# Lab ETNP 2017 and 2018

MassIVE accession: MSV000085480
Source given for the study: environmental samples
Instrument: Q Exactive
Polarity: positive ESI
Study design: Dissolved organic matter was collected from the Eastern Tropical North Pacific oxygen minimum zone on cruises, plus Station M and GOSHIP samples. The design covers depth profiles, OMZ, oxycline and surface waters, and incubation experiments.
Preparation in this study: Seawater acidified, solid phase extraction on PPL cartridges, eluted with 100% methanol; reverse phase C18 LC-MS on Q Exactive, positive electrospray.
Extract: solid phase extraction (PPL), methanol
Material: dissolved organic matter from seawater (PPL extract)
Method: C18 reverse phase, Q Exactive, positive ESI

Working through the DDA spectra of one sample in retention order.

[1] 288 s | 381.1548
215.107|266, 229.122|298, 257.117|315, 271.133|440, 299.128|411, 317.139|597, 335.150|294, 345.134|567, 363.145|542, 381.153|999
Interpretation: C19H25O8+; most likely C19H24O8 as [M+H]+. No structure assigned.
Fragment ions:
- 215.107 C14H15O2+ (C5H10O6 lost)
- 229.122 C15H17O2+ (C4H8O6 lost)
- 257.117 C16H17O3+ (C3H8O5 lost)
- 271.133 C17H19O3+ (C2H6O5 lost)
- 299.128 C18H19O4+ (CH6O4 lost)
- 317.139 C18H21O5+ (CH2O2 + H2O lost)
- 335.150 C18H23O6+ (CH2O2 lost)
- 345.134 C19H21O6+ (2 H2O lost)
- 381.153 precursor

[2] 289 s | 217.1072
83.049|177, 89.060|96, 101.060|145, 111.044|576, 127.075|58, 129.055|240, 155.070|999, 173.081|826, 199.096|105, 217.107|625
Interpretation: Composition C10H17O5+; not identified further. Possibly formed in the source.
Fragment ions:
- 83.049 C5H7O+ (C5H10O4 lost)
- 89.060 C4H9O2+ (C6H8O3 lost)
- 101.060 C5H9O2+ (C5H8O3 lost)
- 111.044 C6H7O2+ (C4H10O3 lost)
- 127.075 C7H11O2+ (C3H6O3 lost)
- 129.055 C6H9O3+ (C4H8O2 lost)
- 155.070 C8H11O3+ (C2H6O2 lost)
- 173.081 C8H13O4+ (C2H4O lost)
- 199.096 C10H15O4+ (H2O lost)
- 217.107 precursor

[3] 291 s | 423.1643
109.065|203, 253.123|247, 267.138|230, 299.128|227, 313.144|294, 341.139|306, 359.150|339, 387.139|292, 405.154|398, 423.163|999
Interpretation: C21H27O9+; most likely C21H26O9 as [M+H]+. No structure assigned.
Fragment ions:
- 109.065 C7H9O+
- 253.123 C17H17O2+ (C4H10O7 lost)
- 267.138 C18H19O2+ (C3H8O7 lost)
- 299.128 C18H19O4+ (C3H8O5 lost)
- 313.144 C19H21O4+ (C2H6O5 lost)
- 341.139 C20H21O5+ (CH6O4 lost)
- 359.150 C20H23O6+ (CH2O2 + H2O lost)
- 405.154 C21H25O8+ (H2O lost)
- 423.163 precursor

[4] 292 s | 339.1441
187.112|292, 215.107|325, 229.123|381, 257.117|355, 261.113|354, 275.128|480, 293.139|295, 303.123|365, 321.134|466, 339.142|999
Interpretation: C17H23O7+; most likely C17H22O7 as [M+H]+. No structure assigned.
Fragment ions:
- 187.112 C13H15O+ (C4H8O6 lost)
- 215.107 C14H15O2+ (C3H8O5 lost)
- 229.123 C15H17O2+ (C2H6O5 lost)
- 257.117 C16H17O3+ (CH6O4 lost)
- 261.113 C15H17O4+ (C2H6O3 lost)
- 275.128 C16H19O4+ (CH2O2 + H2O lost)
- 293.139 C16H21O5+ (CH2O2 lost)
- 303.123 C17H19O5+ (2 H2O lost)
- 339.142 precursor

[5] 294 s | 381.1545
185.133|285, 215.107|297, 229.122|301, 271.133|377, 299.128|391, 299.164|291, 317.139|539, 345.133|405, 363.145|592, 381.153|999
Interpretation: C19H25O8+; most likely C19H24O8 as [M+H]+. No structure assigned.
Fragment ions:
- 185.133 C14H17+ (C5H8O8 lost)
- 215.107 C14H15O2+ (C5H10O6 lost)
- 229.122 C15H17O2+ (C4H8O6 lost)
- 271.133 C17H19O3+ (C2H6O5 lost)
- 299.128 C18H19O4+ (CH6O4 lost)
- 317.139 C18H21O5+ (CH2O2 + H2O lost)
- 345.133 C19H21O6+ (2 H2O lost)
- 363.145 C19H23O7+ (H2O lost)
- 381.153 precursor

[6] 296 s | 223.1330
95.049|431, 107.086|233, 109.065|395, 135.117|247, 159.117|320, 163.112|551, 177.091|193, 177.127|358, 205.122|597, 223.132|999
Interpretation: Composition C13H19O3+; not identified further.
Fragment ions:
- 95.049 C6H7O+ (C7H12O2 lost)
- 107.086 C8H11+ (C5H8O3 lost)
- 109.065 C7H9O+ (C6H10O2 lost)
- 135.117 C10H15+ (C3H4O3 lost)
- 159.117 C12H15+ (CH2O2 + H2O lost)
- 163.112 C11H15O+ (C2H4O2 lost)
- 177.091 C11H13O2+ (C2H6O lost)
- 177.127 C12H17O+ (CH2O2 lost)
- 205.122 C13H17O2+ (H2O lost)
- 223.132 precursor

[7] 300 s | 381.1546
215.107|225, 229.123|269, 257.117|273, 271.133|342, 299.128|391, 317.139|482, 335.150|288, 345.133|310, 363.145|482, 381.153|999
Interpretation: C19H25O8+; most likely C19H24O8 as [M+H]+. No structure assigned.
Fragment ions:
- 215.107 C14H15O2+ (C5H10O6 lost)
- 229.123 C15H17O2+ (C4H8O6 lost)
- 257.117 C16H17O3+ (C3H8O5 lost)
- 271.133 C17H19O3+ (C2H6O5 lost)
- 299.128 C18H19O4+ (CH6O4 lost)
- 317.139 C18H21O5+ (CH2O2 + H2O lost)
- 335.150 C18H23O6+ (CH2O2 lost)
- 345.133 C19H21O6+ (2 H2O lost)
- 363.145 C19H23O7+ (H2O lost)
- 381.153 precursor

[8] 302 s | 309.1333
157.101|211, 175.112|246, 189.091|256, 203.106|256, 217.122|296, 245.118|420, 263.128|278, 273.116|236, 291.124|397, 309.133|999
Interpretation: C16H21O6+; most likely C16H20O6 as [M+H]+. No structure assigned.
Fragment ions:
- 157.101 C12H13+ (C4H8O6 lost)
- 175.112 C12H15O+ (C4H6O5 lost)
- 189.091 C12H13O2+ (C4H8O4 lost)
- 217.122 C14H17O2+ (C2H4O4 lost)
- 245.118 C15H17O3+ (CH2O2 + H2O lost)
- 263.128 C15H19O4+ (CH2O2 lost)
- 309.133 precursor

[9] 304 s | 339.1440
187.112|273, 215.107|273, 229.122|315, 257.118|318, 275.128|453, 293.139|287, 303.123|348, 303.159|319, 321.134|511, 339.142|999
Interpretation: C17H23O7+; most likely C17H22O7 as [M+H]+. No structure assigned.
Fragment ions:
- 187.112 C13H15O+ (C4H8O6 lost)
- 215.107 C14H15O2+ (C3H8O5 lost)
- 229.122 C15H17O2+ (C2H6O5 lost)
- 257.118 C16H17O3+ (CH6O4 lost)
- 275.128 C16H19O4+ (CH2O2 + H2O lost)
- 293.139 C16H21O5+ (CH2O2 lost)
- 303.123 C17H19O5+ (2 H2O lost)
- 321.134 C17H21O6+ (H2O lost)
- 339.142 precursor

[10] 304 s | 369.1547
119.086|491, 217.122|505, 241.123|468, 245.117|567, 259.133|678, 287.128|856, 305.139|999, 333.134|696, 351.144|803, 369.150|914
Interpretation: C18H25O8+; most likely C18H24O8 as [M+H]+. No structure assigned.
Fragment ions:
- 119.086 C9H11+
- 217.122 C14H17O2+ (C4H8O6 lost)
- 241.123 C16H17O2+ (C2H8O6 lost)
- 245.117 C15H17O3+ (C3H8O5 lost)
- 259.133 C16H19O3+ (C2H6O5 lost)
- 287.128 C17H19O4+ (CH6O4 lost)
- 305.139 C17H21O5+ (CH2O2 + H2O lost)
- 333.134 C18H21O6+ (2 H2O lost)
- 351.144 C18H23O7+ (H2O lost)

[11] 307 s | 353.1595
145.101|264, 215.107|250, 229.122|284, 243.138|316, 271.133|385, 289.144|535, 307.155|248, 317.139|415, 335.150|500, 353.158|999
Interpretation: C18H25O7+; most likely C18H24O7 as [M+H]+. No structure assigned.
Structure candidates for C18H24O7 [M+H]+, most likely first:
- 0.08 CC1C(=O)OC2CC34C5CC(C(C)(C)C)C3C(O)OC4(C(=O)O5)C21O
- 0.05 CC(O)C1OC(=O)CC2C1CC1OC(=O)C3(C)C(O)C4OC4C2(C)C13 (in silico)
- 0.87 something else
Fragment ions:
- 215.107 C14H15O2+ (C4H10O5 lost)
- 229.122 C15H17O2+ (C3H8O5 lost)
- 243.138 C16H19O2+ (C2H6O5 lost)
- 271.133 C17H19O3+ (CH6O4 lost)
- 289.144 C17H21O4+ (CH2O2 + H2O lost)
- 307.155 C17H23O5+ (CH2O2 lost)
- 317.139 C18H21O5+ (2 H2O lost)
- 335.150 C18H23O6+ (H2O lost)
- 353.158 precursor

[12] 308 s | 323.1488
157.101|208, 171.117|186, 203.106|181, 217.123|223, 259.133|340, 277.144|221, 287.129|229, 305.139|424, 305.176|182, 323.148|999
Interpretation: Composition C17H23O6+; not identified further.
Fragment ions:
- 157.101 C12H13+ (C5H10O6 lost)
- 171.117 C13H15+ (C4H8O6 lost)
- 203.106 C13H15O2+ (C4H8O4 lost)
- 217.123 C14H17O2+ (C3H6O4 lost)
- 259.133 C16H19O3+ (CH2O2 + H2O lost)
- 277.144 C16H21O4+ (CH2O2 lost)
- 287.129 C17H19O4+ (2 H2O lost)
- 305.139 C17H21O5+ (H2O lost)
- 323.148 precursor

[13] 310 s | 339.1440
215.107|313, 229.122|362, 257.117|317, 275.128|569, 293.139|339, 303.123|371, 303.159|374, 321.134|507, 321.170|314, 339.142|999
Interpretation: C17H23O7+; most likely C17H22O7 as [M+H]+. No structure assigned.
Fragment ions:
- 215.107 C14H15O2+ (C3H8O5 lost)
- 229.122 C15H17O2+ (C2H6O5 lost)
- 257.117 C16H17O3+ (CH6O4 lost)
- 275.128 C16H19O4+ (CH2O2 + H2O lost)
- 293.139 C16H21O5+ (CH2O2 lost)
- 303.123 C17H19O5+ (2 H2O lost)
- 321.134 C17H21O6+ (H2O lost)
- 339.142 precursor

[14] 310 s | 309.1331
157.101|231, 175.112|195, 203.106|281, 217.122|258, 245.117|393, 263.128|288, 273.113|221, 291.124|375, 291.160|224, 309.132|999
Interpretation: C16H21O6+; most likely C16H20O6 as [M+H]+. No structure assigned.
Fragment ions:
- 157.101 C12H13+ (C4H8O6 lost)
- 175.112 C12H15O+ (C4H6O5 lost)
- 203.106 C13H15O2+ (C3H6O4 lost)
- 217.122 C14H17O2+ (C2H4O4 lost)
- 245.117 C15H17O3+ (CH2O2 + H2O lost)
- 263.128 C15H19O4+ (CH2O2 lost)
- 273.113 C16H17O4+ (2 H2O lost)
- 291.124 C16H19O5+ (H2O lost)
- 309.132 precursor

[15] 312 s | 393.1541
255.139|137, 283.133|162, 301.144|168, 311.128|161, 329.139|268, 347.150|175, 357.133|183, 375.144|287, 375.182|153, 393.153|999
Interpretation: Composition C20H25O8+; not identified further.
Fragment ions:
- 255.139 C17H19O2+ (C3H6O6 lost)
- 283.133 C18H19O3+ (C2H6O5 lost)
- 301.144 C18H21O4+ (C2H4O4 lost)
- 311.128 C19H19O4+ (CH6O4 lost)
- 329.139 C19H21O5+ (CH2O2 + H2O lost)
- 357.133 C20H21O6+ (2 H2O lost)
- 375.144 C20H23O7+ (H2O lost)
- 393.153 precursor

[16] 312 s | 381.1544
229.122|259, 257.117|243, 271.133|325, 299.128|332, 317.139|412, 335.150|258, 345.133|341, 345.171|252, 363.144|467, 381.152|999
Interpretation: C19H25O8+; most likely C19H24O8 as [M+H]+. No structure assigned.
Fragment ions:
- 229.122 C15H17O2+ (C4H8O6 lost)
- 257.117 C16H17O3+ (C3H8O5 lost)
- 271.133 C17H19O3+ (C2H6O5 lost)
- 299.128 C18H19O4+ (CH6O4 lost)
- 317.139 C18H21O5+ (CH2O2 + H2O lost)
- 335.150 C18H23O6+ (CH2O2 lost)
- 345.133 C19H21O6+ (2 H2O lost)
- 363.144 C19H23O7+ (H2O lost)
- 381.152 precursor

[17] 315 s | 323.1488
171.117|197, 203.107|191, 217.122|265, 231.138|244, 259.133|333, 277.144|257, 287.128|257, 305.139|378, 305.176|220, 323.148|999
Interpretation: Composition C17H23O6+; not identified further.
Fragment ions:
- 171.117 C13H15+ (C4H8O6 lost)
- 203.107 C13H15O2+ (C4H8O4 lost)
- 217.122 C14H17O2+ (C3H6O4 lost)
- 231.138 C15H19O2+ (C2H4O4 lost)
- 259.133 C16H19O3+ (CH2O2 + H2O lost)
- 277.144 C16H21O4+ (CH2O2 lost)
- 287.128 C17H19O4+ (2 H2O lost)
- 305.139 C17H21O5+ (H2O lost)
- 323.148 precursor

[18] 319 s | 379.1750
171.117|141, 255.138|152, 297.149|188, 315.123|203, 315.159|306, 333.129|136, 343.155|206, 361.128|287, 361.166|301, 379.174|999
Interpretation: C20H27O7+; most likely C20H26O7 as [M+H]+. No structure assigned.
Fragment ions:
- 171.117 C13H15+
- 255.138 C17H19O2+ (C3H8O5 lost)
- 297.149 C19H21O3+ (CH6O4 lost)
- 315.123 C18H19O5+ (C2H8O2 lost)
- 315.159 C19H23O4+ (CH2O2 + H2O lost)
- 343.155 C20H23O5+ (2 H2O lost)
- 361.166 C20H25O6+ (H2O lost)
- 379.174 precursor

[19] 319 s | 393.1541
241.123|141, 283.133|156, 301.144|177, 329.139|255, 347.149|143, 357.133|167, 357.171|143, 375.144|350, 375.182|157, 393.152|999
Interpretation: C20H25O8+; most likely C20H24O8 as [M+H]+. No structure assigned.
Structure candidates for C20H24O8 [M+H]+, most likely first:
- 0.08 CC1C(=O)OC2CC34C5CC(C(C)(C)C)C36CC(=O)OC6OC4(C(=O)O5)C21O
- 0.05 CC1C(C)C23C(OC(=O)C2O)OC24C(=O)OC1C32C(C)C1OC(=O)C(C)C14C
- 0.04 CC1C(=O)OC2C1C13OC4OC(=O)CC45C(C(C)(C)C)CC(OC1=O)C35C2O
- 0.03 CC1=CC(=O)C(O)C2(C)C1CC1OC(=O)C(C)C(CC(=O)O)C13COC(=O)C23
- 0.80 something else
Fragment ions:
- 241.123 C16H17O2+ (C4H8O6 lost)
- 283.133 C18H19O3+ (C2H6O5 lost)
- 301.144 C18H21O4+ (C2H4O4 lost)
- 329.139 C19H21O5+ (CH2O2 + H2O lost)
- 347.149 C19H23O6+ (CH2O2 lost)
- 357.133 C20H21O6+ (2 H2O lost)
- 375.144 C20H23O7+ (H2O lost)
- 393.152 precursor

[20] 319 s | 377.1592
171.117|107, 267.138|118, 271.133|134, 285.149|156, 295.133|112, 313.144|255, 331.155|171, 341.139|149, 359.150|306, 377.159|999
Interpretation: Composition C20H25O7+; not identified further.
Fragment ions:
- 171.117 C13H15+
- 267.138 C18H19O2+ (C2H6O5 lost)
- 271.133 C17H19O3+ (C3H6O4 lost)
- 285.149 C18H21O3+ (C2H4O4 lost)
- 295.133 C19H19O3+ (CH6O4 lost)
- 313.144 C19H21O4+ (CH2O2 + H2O lost)
- 331.155 C19H23O5+ (CH2O2 lost)
- 341.139 C20H21O5+ (2 H2O lost)
- 359.150 C20H23O6+ (H2O lost)
- 377.159 precursor

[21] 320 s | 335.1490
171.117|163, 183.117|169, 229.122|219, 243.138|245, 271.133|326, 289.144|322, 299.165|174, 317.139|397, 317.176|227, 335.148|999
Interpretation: Composition C18H23O6+; not identified further.
Fragment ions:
- 171.117 C13H15+ (C5H8O6 lost)
- 183.117 C14H15+ (C4H8O6 lost)
- 229.122 C15H17O2+ (C3H6O4 lost)
- 243.138 C16H19O2+ (C2H4O4 lost)
- 271.133 C17H19O3+ (CH2O2 + H2O lost)
- 289.144 C17H21O4+ (CH2O2 lost)
- 317.139 C18H21O5+ (H2O lost)
- 335.148 precursor

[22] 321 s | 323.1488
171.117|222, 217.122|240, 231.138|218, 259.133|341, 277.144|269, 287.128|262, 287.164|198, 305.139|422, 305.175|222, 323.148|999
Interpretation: C17H23O6+; most likely C17H22O6 as [M+H]+. No structure assigned.
Structure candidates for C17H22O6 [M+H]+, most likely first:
- 0.06 CC1CCC23C4C(=O)OC2(OC2OC(=O)C4C2(C)C3(C)C)C1O
- 0.06 Cochliospicin A, CCC1(C)C(=O)C2=C(C(=O)C13CC(O)C(=O)O3)C(C)C(C)OC2
- 0.88 something else
Fragment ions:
- 171.117 C13H15+ (C4H8O6 lost)
- 217.122 C14H17O2+ (C3H6O4 lost)
- 231.138 C15H19O2+ (C2H4O4 lost)
- 259.133 C16H19O3+ (CH2O2 + H2O lost)
- 277.144 C16H21O4+ (CH2O2 lost)
- 287.128 C17H19O4+ (2 H2O lost)
- 305.139 C17H21O5+ (H2O lost)
- 323.148 precursor

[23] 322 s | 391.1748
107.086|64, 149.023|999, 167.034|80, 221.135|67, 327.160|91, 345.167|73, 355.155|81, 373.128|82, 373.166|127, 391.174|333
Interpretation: Composition C21H27O7+; not identified further.
Fragment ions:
- 107.086 C8H11+
- 149.023 C8H5O3+
- 167.034 C8H7O4+
- 327.160 C20H23O4+ (CH2O2 + H2O lost)
- 355.155 C21H23O5+ (2 H2O lost)
- 373.166 C21H25O6+ (H2O lost)
- 391.174 precursor

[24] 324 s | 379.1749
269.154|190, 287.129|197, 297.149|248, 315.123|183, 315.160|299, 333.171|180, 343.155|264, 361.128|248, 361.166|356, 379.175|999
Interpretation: C20H27O7+; most likely C20H26O7 as [M+H]+. No structure assigned.
Fragment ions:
- 269.154 C18H21O2+ (C2H6O5 lost)
- 287.129 C17H19O4+ (C3H8O3 lost)
- 297.149 C19H21O3+ (CH6O4 lost)
- 315.123 C18H19O5+ (C2H8O2 lost)
- 315.160 C19H23O4+ (CH2O2 + H2O lost)
- 333.171 C19H25O5+ (CH2O2 lost)
- 343.155 C20H23O5+ (2 H2O lost)
- 361.166 C20H25O6+ (H2O lost)
- 379.175 precursor

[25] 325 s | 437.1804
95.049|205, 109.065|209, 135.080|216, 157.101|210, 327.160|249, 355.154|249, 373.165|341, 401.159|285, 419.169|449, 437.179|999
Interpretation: C22H29O9+; most likely C22H28O9 as [M+H]+. No structure assigned. Class: Prenol lipids.
Fragment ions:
- 95.049 C6H7O+
- 109.065 C7H9O+
- 135.080 C9H11O+
- 157.101 C12H13+
- 327.160 C20H23O4+ (C2H6O5 lost)
- 355.154 C21H23O5+ (CH6O4 lost)
- 373.165 C21H25O6+ (CH2O2 + H2O lost)
- 401.159 C22H25O7+ (2 H2O lost)
- 419.169 C22H27O8+ (H2O lost)
- 437.179 precursor

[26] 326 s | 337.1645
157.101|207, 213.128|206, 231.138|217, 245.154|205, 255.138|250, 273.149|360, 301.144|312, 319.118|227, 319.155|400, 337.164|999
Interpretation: Composition C18H25O6+; not identified further.
Fragment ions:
- 157.101 C12H13+ (C6H12O6 lost)
- 213.128 C15H17O+ (C3H8O5 lost)
- 231.138 C15H19O2+ (C3H6O4 lost)
- 245.154 C16H21O2+ (C2H4O4 lost)
- 255.138 C17H19O2+ (CH6O4 lost)
- 273.149 C17H21O3+ (CH2O2 + H2O lost)
- 301.144 C18H21O4+ (2 H2O lost)
- 319.155 C18H23O5+ (H2O lost)
- 337.164 precursor

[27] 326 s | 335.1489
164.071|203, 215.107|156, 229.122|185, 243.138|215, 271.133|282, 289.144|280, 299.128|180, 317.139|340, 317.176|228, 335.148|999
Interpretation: C18H23O6+; most likely C18H22O6 as [M+H]+. No structure assigned.
Fragment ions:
- 215.107 C14H15O2+ (C4H8O4 lost)
- 229.122 C15H17O2+ (C3H6O4 lost)
- 243.138 C16H19O2+ (C2H4O4 lost)
- 271.133 C17H19O3+ (CH2O2 + H2O lost)
- 289.144 C17H21O4+ (CH2O2 lost)
- 299.128 C18H19O4+ (2 H2O lost)
- 317.139 C18H21O5+ (H2O lost)
- 335.148 precursor

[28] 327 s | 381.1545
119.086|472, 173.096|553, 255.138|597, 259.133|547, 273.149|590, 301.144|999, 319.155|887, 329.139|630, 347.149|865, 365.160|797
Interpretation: Tentative composition C19H25O8+.
Fragment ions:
- 119.086 C9H11+
- 173.096 C12H13O+
- 255.138 C17H19O2+ (C2H6O6 lost)
- 259.133 C16H19O3+ (C3H6O5 lost)
- 273.149 C17H21O3+ (C2H4O5 lost)
- 301.144 C18H21O4+ (CH4O4 lost)
- 319.155 C18H23O5+ (CH2O3 lost)

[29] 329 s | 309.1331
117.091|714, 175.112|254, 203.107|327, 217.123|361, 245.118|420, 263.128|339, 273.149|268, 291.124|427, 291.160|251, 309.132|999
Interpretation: C16H21O6+; most likely C16H20O6 as [M+H]+. No structure assigned.
Fragment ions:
- 117.091 C6H13O2+ (C10H8O4 lost)
- 175.112 C12H15O+ (C4H6O5 lost)
- 203.107 C13H15O2+ (C3H6O4 lost)
- 217.123 C14H17O2+ (C2H4O4 lost)
- 245.118 C15H17O3+ (CH2O2 + H2O lost)
- 263.128 C15H19O4+ (CH2O2 lost)
- 309.132 precursor

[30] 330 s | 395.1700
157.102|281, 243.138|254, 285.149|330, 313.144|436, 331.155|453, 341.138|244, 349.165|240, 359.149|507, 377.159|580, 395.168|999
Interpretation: C20H27O8+; most likely C20H26O8 as [M+H]+. No structure assigned.
Fragment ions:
- 157.102 C12H13+
- 243.138 C16H19O2+ (C4H8O6 lost)
- 285.149 C18H21O3+ (C2H6O5 lost)
- 313.144 C19H21O4+ (CH6O4 lost)
- 331.155 C19H23O5+ (CH2O2 + H2O lost)
- 341.138 C20H21O5+ (3 H2O lost)
- 349.165 C19H25O6+ (CH2O2 lost)
- 359.149 C20H23O6+ (2 H2O lost)
- 377.159 C20H25O7+ (H2O lost)
- 395.168 precursor

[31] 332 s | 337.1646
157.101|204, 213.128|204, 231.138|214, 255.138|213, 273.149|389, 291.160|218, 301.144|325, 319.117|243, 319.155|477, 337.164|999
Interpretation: C18H25O6+; most likely C18H24O6 as [M+H]+. No structure assigned.
Fragment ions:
- 157.101 C12H13+ (C6H12O6 lost)
- 213.128 C15H17O+ (C3H8O5 lost)
- 231.138 C15H19O2+ (C3H6O4 lost)
- 255.138 C17H19O2+ (CH6O4 lost)
- 273.149 C17H21O3+ (CH2O2 + H2O lost)
- 291.160 C17H23O4+ (CH2O2 lost)
- 301.144 C18H21O4+ (2 H2O lost)
- 319.155 C18H23O5+ (H2O lost)
- 337.164 precursor

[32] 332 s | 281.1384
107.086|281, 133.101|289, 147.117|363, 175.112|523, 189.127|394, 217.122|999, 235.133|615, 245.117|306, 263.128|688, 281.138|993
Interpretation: C15H21O5+; most likely C15H20O5 as [M+H]+. No structure assigned.
Fragment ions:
- 107.086 C8H11+ (C7H10O5 lost)
- 147.117 C11H15+ (C4H6O5 lost)
- 175.112 C12H15O+ (C3H6O4 lost)
- 189.127 C13H17O+ (C2H4O4 lost)
- 217.122 C14H17O2+ (CH2O2 + H2O lost)
- 235.133 C14H19O3+ (CH2O2 lost)
- 245.117 C15H17O3+ (2 H2O lost)
- 263.128 C15H19O4+ (H2O lost)
- 281.138 precursor

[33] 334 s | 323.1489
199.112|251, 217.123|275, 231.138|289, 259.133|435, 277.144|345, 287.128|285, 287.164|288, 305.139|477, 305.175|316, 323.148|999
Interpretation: C17H23O6+; most likely C17H22O6 as [M+H]+. No structure assigned.
Fragment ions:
- 199.112 C14H15O+ (C3H8O5 lost)
- 217.123 C14H17O2+ (C3H6O4 lost)
- 231.138 C15H19O2+ (C2H4O4 lost)
- 259.133 C16H19O3+ (CH2O2 + H2O lost)
- 277.144 C16H21O4+ (CH2O2 lost)
- 287.128 C17H19O4+ (2 H2O lost)
- 305.139 C17H21O5+ (H2O lost)
- 323.148 precursor

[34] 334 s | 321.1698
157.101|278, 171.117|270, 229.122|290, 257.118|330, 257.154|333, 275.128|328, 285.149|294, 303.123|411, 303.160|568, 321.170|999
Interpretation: Composition C18H25O5+; not identified further.
Fragment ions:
- 157.101 C12H13+ (C6H12O5 lost)
- 171.117 C13H15+ (C5H10O5 lost)
- 229.122 C15H17O2+ (C3H8O3 lost)
- 257.118 C16H17O3+ (C2H8O2 lost)
- 257.154 C17H21O2+ (CH2O2 + H2O lost)
- 275.128 C16H19O4+ (C2H6O lost)
- 285.149 C18H21O3+ (2 H2O lost)
- 303.160 C18H23O4+ (H2O lost)
- 321.170 precursor

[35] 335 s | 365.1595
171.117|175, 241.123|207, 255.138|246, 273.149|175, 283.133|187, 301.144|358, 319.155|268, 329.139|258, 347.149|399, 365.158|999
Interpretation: Composition C19H25O7+; not identified further.
Fragment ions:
- 171.117 C13H15+ (C6H10O7 lost)
- 241.123 C16H17O2+ (C3H8O5 lost)
- 255.138 C17H19O2+ (C2H6O5 lost)
- 273.149 C17H21O3+ (C2H4O4 lost)
- 283.133 C18H19O3+ (CH6O4 lost)
- 301.144 C18H21O4+ (CH2O2 + H2O lost)
- 319.155 C18H23O5+ (CH2O2 lost)
- 329.139 C19H21O5+ (2 H2O lost)
- 347.149 C19H23O6+ (H2O lost)
- 365.158 precursor

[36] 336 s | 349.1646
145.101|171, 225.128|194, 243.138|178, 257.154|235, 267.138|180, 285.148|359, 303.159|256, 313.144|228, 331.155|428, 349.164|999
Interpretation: Composition C19H25O6+; not identified further.
Fragment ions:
- 225.128 C16H17O+ (C3H8O5 lost)
- 243.138 C16H19O2+ (C3H6O4 lost)
- 257.154 C17H21O2+ (C2H4O4 lost)
- 267.138 C18H19O2+ (CH6O4 lost)
- 285.148 C18H21O3+ (CH2O2 + H2O lost)
- 303.159 C18H23O4+ (CH2O2 lost)
- 313.144 C19H21O4+ (2 H2O lost)
- 331.155 C19H23O5+ (H2O lost)
- 349.164 precursor

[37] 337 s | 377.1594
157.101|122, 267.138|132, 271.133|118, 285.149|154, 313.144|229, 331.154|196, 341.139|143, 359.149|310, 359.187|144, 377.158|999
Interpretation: Composition C20H25O7+; not identified further.
Fragment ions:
- 157.101 C12H13+
- 267.138 C18H19O2+ (C2H6O5 lost)
- 271.133 C17H19O3+ (C3H6O4 lost)
- 285.149 C18H21O3+ (C2H4O4 lost)
- 313.144 C19H21O4+ (CH2O2 + H2O lost)
- 331.154 C19H23O5+ (CH2O2 lost)
- 341.139 C20H21O5+ (2 H2O lost)
- 359.149 C20H23O6+ (H2O lost)
- 377.158 precursor

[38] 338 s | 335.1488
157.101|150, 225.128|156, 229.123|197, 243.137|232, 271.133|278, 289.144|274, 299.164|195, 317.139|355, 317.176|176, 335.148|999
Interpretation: Composition C18H23O6+; not identified further.
Fragment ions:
- 157.101 C12H13+ (C6H10O6 lost)
- 225.128 C16H17O+ (C2H6O5 lost)
- 229.123 C15H17O2+ (C3H6O4 lost)
- 243.137 C16H19O2+ (C2H4O4 lost)
- 271.133 C17H19O3+ (CH2O2 + H2O lost)
- 289.144 C17H21O4+ (CH2O2 lost)
- 317.139 C18H21O5+ (H2O lost)
- 335.148 precursor
